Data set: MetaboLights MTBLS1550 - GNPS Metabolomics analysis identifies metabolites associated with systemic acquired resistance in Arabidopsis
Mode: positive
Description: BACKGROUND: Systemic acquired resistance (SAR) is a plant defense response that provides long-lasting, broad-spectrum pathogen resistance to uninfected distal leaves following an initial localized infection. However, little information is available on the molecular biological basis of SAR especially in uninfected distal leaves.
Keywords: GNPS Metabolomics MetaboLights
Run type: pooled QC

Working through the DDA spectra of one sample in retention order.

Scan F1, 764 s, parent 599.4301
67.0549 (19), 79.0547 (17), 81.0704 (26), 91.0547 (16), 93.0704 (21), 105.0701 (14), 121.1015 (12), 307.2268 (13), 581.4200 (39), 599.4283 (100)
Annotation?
Main product ions: 581.4200 C37H57O5+, 93.0704 C7H9+, 91.0547 C7H7+, 81.0704 C6H9+, 79.0547 C6H7+, 67.0549 C5H7+. Tentative composition C37H59O6+. Estimated probability 0.56.

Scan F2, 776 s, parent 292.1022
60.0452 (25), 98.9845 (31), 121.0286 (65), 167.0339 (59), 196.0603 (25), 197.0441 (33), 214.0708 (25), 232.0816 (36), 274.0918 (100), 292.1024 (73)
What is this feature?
Peaks explained: 274.0918 C11H16NO7+, 232.0816 C9H14NO6+, 197.0441 C9H9O5+, 167.0339 C8H7O4+, 121.0286 C7H5O2+, 60.0452 C2H6NO+. The ion is C11H18NO8+. Estimated probability 1.00.

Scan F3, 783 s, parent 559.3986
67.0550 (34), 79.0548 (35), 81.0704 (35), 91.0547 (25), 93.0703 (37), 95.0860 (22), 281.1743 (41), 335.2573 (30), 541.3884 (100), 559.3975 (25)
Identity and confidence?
Peaks explained: 541.3884 C34H53O5+, 281.1743 C16H25O4+. Tentative composition C34H55O6+. Estimated probability 0.81.

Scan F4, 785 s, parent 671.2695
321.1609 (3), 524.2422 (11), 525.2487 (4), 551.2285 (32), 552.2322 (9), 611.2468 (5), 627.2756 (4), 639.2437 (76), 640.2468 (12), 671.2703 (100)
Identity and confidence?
Unassigned.

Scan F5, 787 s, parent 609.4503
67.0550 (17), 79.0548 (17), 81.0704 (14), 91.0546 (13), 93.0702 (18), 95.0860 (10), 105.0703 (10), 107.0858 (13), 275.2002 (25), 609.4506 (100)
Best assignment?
The ion is C39H61O5+. Estimated probability 0.93.

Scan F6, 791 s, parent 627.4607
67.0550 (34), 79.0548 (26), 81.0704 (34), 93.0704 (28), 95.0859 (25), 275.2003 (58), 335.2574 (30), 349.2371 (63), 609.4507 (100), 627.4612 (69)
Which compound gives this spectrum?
Peaks explained: 609.4507 C39H61O5+, 349.2371 C21H33O4+, 275.2003 C18H27O2+, 93.0704 C7H9+, 81.0704 C6H9+, 67.0550 C5H7+. Tentative composition C39H63O6+. Estimated probability 0.76.

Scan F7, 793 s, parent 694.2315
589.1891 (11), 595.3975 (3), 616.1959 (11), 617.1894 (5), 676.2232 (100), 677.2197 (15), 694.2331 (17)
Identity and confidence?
Main product ions: 676.2232 C33H39FNO11S+, 589.1891 C33H30FO9+. Formula C33H40FNO12S ([M+H]+), rings plus double bonds: 14. No structure assigned.

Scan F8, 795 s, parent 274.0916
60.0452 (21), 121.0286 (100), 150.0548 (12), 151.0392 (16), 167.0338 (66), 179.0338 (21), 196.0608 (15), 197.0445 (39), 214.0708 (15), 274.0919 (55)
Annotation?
Fragment formulas: 197.0445 C9H9O5+, 179.0338 C9H7O4+, 167.0338 C8H7O4+, 151.0392 C8H7O3+, 121.0286 C7H5O2+, 60.0452 C2H6NO+. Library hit: N-acetylneuraminate; C11H19NO9; [M+H-2H2O]+; CC(=O)NC1C(O)CC(O)(C(=O)O)OC1C(O)C(O)CO.

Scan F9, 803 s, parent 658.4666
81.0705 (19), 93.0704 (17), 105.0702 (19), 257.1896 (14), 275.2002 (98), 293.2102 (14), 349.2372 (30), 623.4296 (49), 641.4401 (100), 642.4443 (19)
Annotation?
Assigned ions: 641.4401 C39H61O7+, 623.4296 C39H59O6+, 275.2002 C18H27O2+. Likely formula C39H60O7 ([M+NH4]+, ion C39H64NO7+). Estimated probability 0.97.
Candidates for C39H60O7 [M+NH4]+, with the chance of each: CCC=CCC1C(=O)C=CC1CCCCCCCC(=O)OCC(CO)OC(=O)CCCCCCCC1C=CC(=O)C1CC=CCC (in silico) 0.08 | CCC=CCC1C(=O)C=CC1CCCCCCCC(=O)OCC(O)COC(=O)CCCCCCCC1C=CC(=O)C1CC=CCC (in silico) 0.03 | something else 0.89

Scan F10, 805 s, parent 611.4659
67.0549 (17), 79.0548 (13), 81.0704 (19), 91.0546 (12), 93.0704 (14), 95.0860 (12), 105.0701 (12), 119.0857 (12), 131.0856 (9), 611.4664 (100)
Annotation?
Assigned ions: 93.0704 C7H9+, 81.0704 C6H9+, 79.0548 C6H7+, 67.0549 C5H7+. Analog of DG 36:6; mass difference -2.0157, -H2. That gives C39H62O5 ([M+H]+). Probably two fewer hydrogens (one more ring or double bond); the site is not known. The link is tentative.

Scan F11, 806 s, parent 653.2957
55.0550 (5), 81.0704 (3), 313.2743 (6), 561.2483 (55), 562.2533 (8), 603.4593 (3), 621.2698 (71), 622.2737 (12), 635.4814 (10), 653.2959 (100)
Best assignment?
Fragment formulas: 621.2698 C36H37N4O6+, 81.0704 C6H9+, 55.0550 C4H7+. Likely formula C37H40N4O7 ([M+H]+, ion C37H41N4O7+). Likely class: Tetrapyrroles and derivatives. Estimated probability 0.95.
Candidates for C37H40N4O7 [M+H]+, with the chance of each: C=Cc1c2[nH]c(c1C)C=C1N=C(C(=C(O)C(=O)OC)C3=NC(=CC4=NC(=C2)C(C)=C4CC)C(C)=C3C(=O)OC)C(CCC(=O)OC)C1C 0.14 | C=Cc1c(C)c2cc3nc(c4c5nc(cc6[nH]c(cc1[nH]2)c(C)c6CC)C(C)=C5C(=O)OC4(OC)C(=O)OC)C(CCC(=O)OC)C3C 0.09 | C=CC1=C(C)C2=NC1=Cc1[nH]c(c(CC)c1C)C=C1N=C(C(C(=O)OC)=C1C)C(C(=O)OC)=C1N=C(C2=CO)C(C)C1CCC(=O)OC 0.08 | something else 0.69

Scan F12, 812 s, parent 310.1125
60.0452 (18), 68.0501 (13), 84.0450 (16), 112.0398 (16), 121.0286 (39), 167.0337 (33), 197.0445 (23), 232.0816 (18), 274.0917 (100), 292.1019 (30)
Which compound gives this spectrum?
Peaks explained: 274.0917 C11H16NO7+, 167.0337 C8H7O4+, 121.0286 C7H5O2+. Likely formula C11H19NO9 ([M+H]+, ion C11H20NO9+). Likely class: Organooxygen compounds. Estimated probability 0.96.
Candidates for C11H19NO9 [M+H]+, with the chance of each: N-acetylneuraminate, CC(=O)NC1C(O)CC(O)(C(=O)O)OC1C(O)C(O)CO 0.30 | Aceneuramic acid, CC(=O)NC(C(O)CC(=O)C(=O)O)C(O)C(O)C(O)CO 0.10 | CC(=O)NC1C(O)CC(O)(C(=O)O)OC(CO)C(O)C1O 0.04 | CC(=O)NC1C(C(=O)O)OC(C(O)C(O)CO)C(O)C1O 0.03 | something else 0.53

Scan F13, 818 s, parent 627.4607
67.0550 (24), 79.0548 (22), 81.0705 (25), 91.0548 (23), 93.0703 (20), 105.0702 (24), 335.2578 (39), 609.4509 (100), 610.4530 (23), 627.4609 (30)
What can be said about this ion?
Main product ions: 609.4509 C39H61O5+, 335.2578 C21H35O3+, 105.0702 C8H9+, 91.0548 C7H7+, 81.0705 C6H9+, 67.0550 C5H7+. Tentative composition C39H63O6+. Estimated probability 0.76.

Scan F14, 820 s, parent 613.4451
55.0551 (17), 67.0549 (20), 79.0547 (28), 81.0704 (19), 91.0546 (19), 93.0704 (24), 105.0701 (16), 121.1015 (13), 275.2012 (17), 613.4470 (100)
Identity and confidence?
Main product ions: 93.0704 C7H9+, 79.0547 C6H7+. The ion is C38H61O6+. Estimated probability 1.00.

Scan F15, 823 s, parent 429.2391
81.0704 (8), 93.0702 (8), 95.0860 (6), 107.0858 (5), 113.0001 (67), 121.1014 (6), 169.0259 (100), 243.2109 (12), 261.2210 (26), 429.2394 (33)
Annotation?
The ion is C22H38O6P+. Another ion of the same compound would help confirm this. Estimated probability 0.95.

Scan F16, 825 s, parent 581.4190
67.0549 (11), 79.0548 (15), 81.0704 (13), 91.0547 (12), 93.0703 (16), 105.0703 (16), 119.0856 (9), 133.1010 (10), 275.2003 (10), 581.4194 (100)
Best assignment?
Assigned ions: 105.0703 C8H9+, 93.0703 C7H9+. The ion is best explained as C37H57O5+.

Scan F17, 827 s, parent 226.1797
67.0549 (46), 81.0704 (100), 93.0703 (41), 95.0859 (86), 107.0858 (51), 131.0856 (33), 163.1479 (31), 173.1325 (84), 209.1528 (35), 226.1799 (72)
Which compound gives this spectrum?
Peaks explained: 173.1325 C13H17+, 107.0858 C8H11+, 95.0859 C7H11+, 93.0703 C7H9+, 81.0704 C6H9+, 67.0549 C5H7+. The ion is C13H24NO2+. Estimated probability 1.00.

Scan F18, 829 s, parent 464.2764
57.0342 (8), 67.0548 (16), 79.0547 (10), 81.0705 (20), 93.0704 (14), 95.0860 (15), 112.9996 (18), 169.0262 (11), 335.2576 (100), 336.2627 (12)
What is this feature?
Assigned ions: 335.2576 C21H35O3+, 112.9996 CH6O4P+, 81.0705 C6H9+, 67.0548 C5H7+. Likely formula C22H39O7P ([M+NH4]+, ion C22H43NO7P+). Estimated probability 0.99.
Candidates for C22H39O7P [M+NH4]+, with the chance of each: CCC=CCC=CCC=CCCCCCCCC(=O)OCC(O)COP(=O)(O)OC (in silico) 0.17 | something else 0.83

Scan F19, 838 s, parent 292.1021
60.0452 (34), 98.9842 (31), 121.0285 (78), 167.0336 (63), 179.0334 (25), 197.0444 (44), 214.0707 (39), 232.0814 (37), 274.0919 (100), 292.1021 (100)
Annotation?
Losses: H2O (water) to 274.0919. N-acetylneuraminate, C11H19NO9, [M+H-H2O]+, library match (level 2). SMILES N(C(C)=O)C1C(O)CC(O)(C(=O)O)OC1C(O)C(O)CO

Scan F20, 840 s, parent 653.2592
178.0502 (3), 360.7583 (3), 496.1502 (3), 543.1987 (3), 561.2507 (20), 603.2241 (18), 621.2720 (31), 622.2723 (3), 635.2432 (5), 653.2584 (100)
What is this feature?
No confident match or formula.

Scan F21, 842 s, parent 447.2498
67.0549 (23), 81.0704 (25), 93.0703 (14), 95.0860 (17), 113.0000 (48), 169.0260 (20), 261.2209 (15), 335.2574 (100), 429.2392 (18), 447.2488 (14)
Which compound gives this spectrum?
Peaks explained: 335.2574 C21H35O3+, 113.0000 CH6O4P+, 81.0704 C6H9+. Likely formula C22H39O7P ([M+H]+, ion C22H40O7P+). Likely class: Glycerophospholipids. Estimated probability 0.96.
Candidates for C22H39O7P [M+H]+, with the chance of each: CCC=CCC=CCC=CCCCCCCCC(=O)OCC(O)COP(=O)(O)OC (in silico) 0.11 | CCC=CCC=CCC=CCCCCCCCC(=O)OC(CO)COP(=O)(O)OC (in silico) 0.04 | something else 0.85

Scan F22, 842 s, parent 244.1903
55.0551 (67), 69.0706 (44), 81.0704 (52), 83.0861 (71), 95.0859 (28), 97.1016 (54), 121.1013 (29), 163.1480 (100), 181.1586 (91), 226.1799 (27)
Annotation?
Peaks explained: 181.1586 C12H21O+, 163.1480 C12H19+. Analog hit: Brassylic acid | O=C(O)CCCCCCCCCCCC(=O)O | [M+H]+ | delta -0.9840 | +HN -O. So [M+H]+ of C13H25NO3. Probably O replaced by NH (such as acid to amide); the site is not known. The link is tentative.

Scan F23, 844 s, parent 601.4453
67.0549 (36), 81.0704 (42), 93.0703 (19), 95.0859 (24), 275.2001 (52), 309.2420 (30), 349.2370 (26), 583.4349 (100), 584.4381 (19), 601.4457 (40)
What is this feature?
Fragments: 583.4349 C37H59O5+, 349.2370 C21H33O4+, 309.2420 C19H33O3+, 275.2001 C18H27O2+, 81.0704 C6H9+, 67.0549 C5H7+. Tentative composition C37H61O6+. Estimated probability 0.53.

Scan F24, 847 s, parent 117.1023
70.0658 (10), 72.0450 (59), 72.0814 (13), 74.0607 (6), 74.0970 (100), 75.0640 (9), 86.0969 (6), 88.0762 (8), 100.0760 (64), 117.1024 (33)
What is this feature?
Assigned ions: 100.0760 C5H10NO+, 74.0970 C4H12N+, 72.0814 C4H10N+, 72.0450 C3H6NO+. The ion is C5H13N2O+. Estimated probability 1.00.

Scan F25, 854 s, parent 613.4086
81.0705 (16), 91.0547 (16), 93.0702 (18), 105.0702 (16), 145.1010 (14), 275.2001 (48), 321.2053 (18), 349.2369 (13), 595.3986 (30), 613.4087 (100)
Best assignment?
Fragment formulas: 595.3986 C37H55O6+, 275.2001 C18H27O2+. Precursor ion composition C37H57O7+; no structure assigned.

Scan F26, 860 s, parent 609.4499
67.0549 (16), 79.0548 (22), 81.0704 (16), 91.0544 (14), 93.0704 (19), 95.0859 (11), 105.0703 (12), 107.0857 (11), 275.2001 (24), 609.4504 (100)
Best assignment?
Assigned ions: 275.2001 C18H27O2+, 93.0704 C7H9+, 79.0548 C6H7+. The ion is C39H61O5+. Estimated probability 0.93.

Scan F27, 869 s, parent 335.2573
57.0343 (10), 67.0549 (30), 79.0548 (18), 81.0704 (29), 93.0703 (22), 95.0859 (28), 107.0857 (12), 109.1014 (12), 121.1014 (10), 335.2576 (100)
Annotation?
Peaks explained: 109.1014 C8H13+, 95.0859 C7H11+, 93.0703 C7H9+, 81.0704 C6H9+, 79.0548 C6H7+, 67.0549 C5H7+. The ion is C21H35O3+. Estimated probability 1.00.

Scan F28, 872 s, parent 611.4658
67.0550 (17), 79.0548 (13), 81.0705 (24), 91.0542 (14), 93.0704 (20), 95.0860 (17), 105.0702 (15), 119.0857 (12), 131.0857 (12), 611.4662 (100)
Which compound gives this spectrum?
Main product ions: 93.0704 C7H9+, 81.0705 C6H9+. The ion is C39H63O5+. Estimated probability 0.99.

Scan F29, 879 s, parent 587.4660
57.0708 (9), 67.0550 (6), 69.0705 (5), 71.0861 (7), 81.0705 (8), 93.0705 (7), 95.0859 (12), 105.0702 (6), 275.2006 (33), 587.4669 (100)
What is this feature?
Assigned ions: 275.2006 C18H27O2+, 95.0859 C7H11+. The ion is C37H63O5+. Estimated probability 0.95.

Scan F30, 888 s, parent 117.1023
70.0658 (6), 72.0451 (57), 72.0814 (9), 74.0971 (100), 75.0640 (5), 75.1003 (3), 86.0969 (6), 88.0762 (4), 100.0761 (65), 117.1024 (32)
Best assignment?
Main product ions: 100.0761 C5H10NO+, 74.0971 C4H12N+. The ion is C5H13N2O+. Estimated probability 1.00.

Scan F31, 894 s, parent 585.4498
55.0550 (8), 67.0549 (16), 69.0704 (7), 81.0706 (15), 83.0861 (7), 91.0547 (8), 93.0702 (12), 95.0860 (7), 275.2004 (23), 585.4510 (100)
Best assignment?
Assigned ions: 275.2004 C18H27O2+, 81.0706 C6H9+, 67.0549 C5H7+. The ion is C37H61O5+. Estimated probability 0.93.

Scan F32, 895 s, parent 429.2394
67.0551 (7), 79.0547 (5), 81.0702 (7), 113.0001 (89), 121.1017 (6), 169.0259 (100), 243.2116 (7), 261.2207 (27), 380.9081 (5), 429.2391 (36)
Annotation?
The ion is C22H38O6P+. Another ion of the same compound would help confirm this. Estimated probability 0.90.

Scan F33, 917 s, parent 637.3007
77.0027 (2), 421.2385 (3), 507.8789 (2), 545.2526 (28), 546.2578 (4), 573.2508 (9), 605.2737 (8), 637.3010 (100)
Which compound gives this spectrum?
Likely formula C37H40N4O6 ([M+H]+, ion C37H41N4O6+). Likely class: Tetrapyrroles and derivatives. Estimated probability 0.96.
Candidates for C37H40N4O6 [M+H]+, with the chance of each: C=Cc1c(C)c2cc3[nH]c(cc4nc(c(CC(=O)OC)c5nc(cc1[nH]2)C(C)=C5C(=O)OC)C(CCC(=O)OC)C4C)c(C)c3C=C 0.33 | C=Cc1cc2cc3[nH]c(cc4nc(cc5nc(cc1[nH]2)C(C)=C5CCC(=O)OC)C(CCC(=O)OC)=C4C)c(C)c3CCC(=O)OC 0.03 | something else 0.64

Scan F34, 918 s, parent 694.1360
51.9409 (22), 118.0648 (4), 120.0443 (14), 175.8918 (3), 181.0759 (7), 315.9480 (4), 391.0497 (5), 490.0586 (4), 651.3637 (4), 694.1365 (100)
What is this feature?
Unknown.

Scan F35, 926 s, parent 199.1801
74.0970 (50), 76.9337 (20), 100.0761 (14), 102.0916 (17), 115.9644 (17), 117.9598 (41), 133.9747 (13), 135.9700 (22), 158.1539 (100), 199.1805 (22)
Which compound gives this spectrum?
The ion is C11H23N2O+. Another ion of the same compound would help confirm this. Estimated probability 0.98.

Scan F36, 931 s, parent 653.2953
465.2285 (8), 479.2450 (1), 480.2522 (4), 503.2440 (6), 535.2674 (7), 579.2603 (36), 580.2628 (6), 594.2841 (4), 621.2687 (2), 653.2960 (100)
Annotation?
Likely formula C37H40N4O7 ([M+H]+, ion C37H41N4O7+). Estimated probability 0.94.
Candidates for C37H40N4O7 [M+H]+, with the chance of each: C=Cc1c(C)c2cc3nc(c4c5nc(cc6[nH]c(cc1[nH]2)c(C)c6CC)C(C)=C5C(=O)OC4(OC)C(=O)OC)C(CCC(=O)OC)C3C 0.17 | C=Cc1c2[nH]c(c1C)C=C1N=C(C(=C(O)C(=O)OC)C3=NC(=CC4=NC(=C2)C(C)=C4CC)C(C)=C3C(=O)OC)C(CCC(=O)OC)C1C 0.17 | CCC1=C(C=O)c2cc3[nH]c(cc4nc(c5c6[nH]c(cc1n2)c(C)c6C(=O)C5(OC)C(=O)OC)C(CCC(=O)OC)C4C)c(C)c3CC (in silico) 0.03 | something else 0.63

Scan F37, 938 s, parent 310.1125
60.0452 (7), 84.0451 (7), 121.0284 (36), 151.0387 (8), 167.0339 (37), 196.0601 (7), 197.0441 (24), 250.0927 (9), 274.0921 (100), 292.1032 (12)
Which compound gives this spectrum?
Fragments: 274.0921 C11H16NO7+, 167.0339 C8H7O4+, 121.0284 C7H5O2+. Likely formula C11H19NO9 ([M+H]+, ion C11H20NO9+). Estimated probability 0.95.
Candidates for C11H19NO9 [M+H]+, with the chance of each: N-acetylneuraminate, CC(=O)NC1C(O)CC(O)(C(=O)O)OC1C(O)C(O)CO 0.30 | Aceneuramic acid, CC(=O)NC(C(O)CC(=O)C(=O)O)C(O)C(O)C(O)CO 0.10 | CC(=O)NC1C(O)CC(O)(C(=O)O)OC(CO)C(O)C1O 0.04 | CC(=O)NC1C(C(=O)O)OC(C(O)C(O)CO)C(O)C1O 0.03 | something else 0.53

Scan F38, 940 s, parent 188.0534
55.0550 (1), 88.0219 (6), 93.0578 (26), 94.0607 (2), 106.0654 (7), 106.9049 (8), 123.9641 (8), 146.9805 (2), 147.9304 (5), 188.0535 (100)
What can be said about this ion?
No annotation.
